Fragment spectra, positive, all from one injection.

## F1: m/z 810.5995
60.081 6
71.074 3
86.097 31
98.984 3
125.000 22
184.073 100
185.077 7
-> PC 38:4, C46H84NO8P, [M+H]+; phosphatidylcholine by its class-specific fragments. Retention time: 5.8 min.
Annotated peaks: m/z 184.073 C5H15NO4P+ | m/z 125.000 C2H6O4P+ | m/z 86.097 C5H12N+ | m/z 60.081 C3H10N+

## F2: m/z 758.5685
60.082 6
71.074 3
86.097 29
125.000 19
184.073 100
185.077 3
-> Level 3: PC 34:2 | C42H80NO8P | [M+H]+. Only the total of carbons and double bonds is known. Retention time: 5.8 min.
Annotated peaks: m/z 184.073 C5H15NO4P+ | m/z 125.000 C2H6O4P+ | m/z 86.097 C5H12N+ | m/z 60.082 C3H10N+

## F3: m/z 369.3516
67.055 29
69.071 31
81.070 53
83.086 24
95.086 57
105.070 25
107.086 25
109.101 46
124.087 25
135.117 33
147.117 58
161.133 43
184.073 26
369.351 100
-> The ion is best explained as C27H45+. Retention time: 5.8 min.
Annotated peaks: m/z 369.351 C27H45+ (precursor) | m/z 161.133 C12H17+ | m/z 147.117 C11H15+ | m/z 135.117 C10H15+ | m/z 109.101 C8H13+ | m/z 107.086 C8H11+ | m/z 105.070 C8H9+ | m/z 95.086 C7H11+ | m/z 83.086 C6H11+ | m/z 81.070 C6H9+ | m/z 69.071 C5H9+ | m/z 67.055 C5H7+

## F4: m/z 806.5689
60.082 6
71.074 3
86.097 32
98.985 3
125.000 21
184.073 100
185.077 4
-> Lipid: PC 38:6 (C46H80NO8P, [M+H]+). Only the total of carbons and double bonds is known. Retention time: 5.8 min.
Annotated peaks: m/z 184.073 C5H15NO4P+ | m/z 125.000 C2H6O4P+ | m/z 86.097 C5H12N+ | m/z 60.082 C3H10N+

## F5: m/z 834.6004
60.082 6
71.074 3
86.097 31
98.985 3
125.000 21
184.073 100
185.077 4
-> Level 3: PC 40:6 | C48H84NO8P | [M+H]+. Retention time: 5.8 min.
Annotated peaks: m/z 184.073 C5H15NO4P+ | m/z 125.000 C2H6O4P+ | m/z 86.097 C5H12N+ | m/z 60.082 C3H10N+

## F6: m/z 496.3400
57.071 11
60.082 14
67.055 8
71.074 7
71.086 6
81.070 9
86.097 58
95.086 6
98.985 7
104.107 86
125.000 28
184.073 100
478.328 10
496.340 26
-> The ion is C24H51NO7P+. Likely class: Glycerophospholipids. (p = 1.00). Retention time: 5.8 min.
Annotated peaks: m/z 496.340 C24H51NO7P+ (precursor) | m/z 478.328 C24H49NO6P+ | m/z 184.073 C5H15NO4P+ | m/z 125.000 C2H6O4P+ | m/z 104.107 C5H14NO+ | m/z 98.985 H4O4P+ | m/z 95.086 C7H11+ | m/z 86.097 C5H12N+ | m/z 81.070 C6H9+ | m/z 71.086 C5H11+ | m/z 67.055 C5H7+ | m/z 60.082 C3H10N+ | m/z 57.071 C4H9+

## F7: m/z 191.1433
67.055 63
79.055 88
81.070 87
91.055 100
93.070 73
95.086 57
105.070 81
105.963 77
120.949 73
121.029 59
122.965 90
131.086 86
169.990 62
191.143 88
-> The ion is C13H19O+. (p = 0.98). Retention time: 5.8 min.
Annotated peaks: m/z 191.143 C13H19O+ (precursor) | m/z 131.086 C10H11+ | m/z 105.070 C8H9+ | m/z 95.086 C7H11+ | m/z 93.070 C7H9+ | m/z 91.055 C7H7+ | m/z 81.070 C6H9+ | m/z 79.055 C6H7+ | m/z 67.055 C5H7+

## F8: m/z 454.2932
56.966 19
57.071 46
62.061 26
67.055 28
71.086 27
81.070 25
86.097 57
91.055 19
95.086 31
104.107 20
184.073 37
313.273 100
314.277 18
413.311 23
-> The ion is C21H45NO7P+. Likely class: Glycerophospholipids. (p = 1.00). Retention time: 5.9 min.
Annotated peaks: m/z 313.273 C19H37O3+ | m/z 184.073 C5H15NO4P+ | m/z 104.107 C5H14NO+ | m/z 95.086 C7H11+ | m/z 91.055 C7H7+ | m/z 86.097 C5H12N+ | m/z 81.070 C6H9+ | m/z 71.086 C5H11+ | m/z 67.055 C5H7+ | m/z 62.061 C2H8NO+ | m/z 57.071 C4H9+

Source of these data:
Source: Mus musculus
Mass spectrometer: Q Exactive
Study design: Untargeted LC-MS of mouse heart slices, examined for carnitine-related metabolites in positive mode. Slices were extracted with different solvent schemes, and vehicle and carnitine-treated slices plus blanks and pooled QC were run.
Method: C8 column, positive mode, Q Exactive
Material: heart slices
Study: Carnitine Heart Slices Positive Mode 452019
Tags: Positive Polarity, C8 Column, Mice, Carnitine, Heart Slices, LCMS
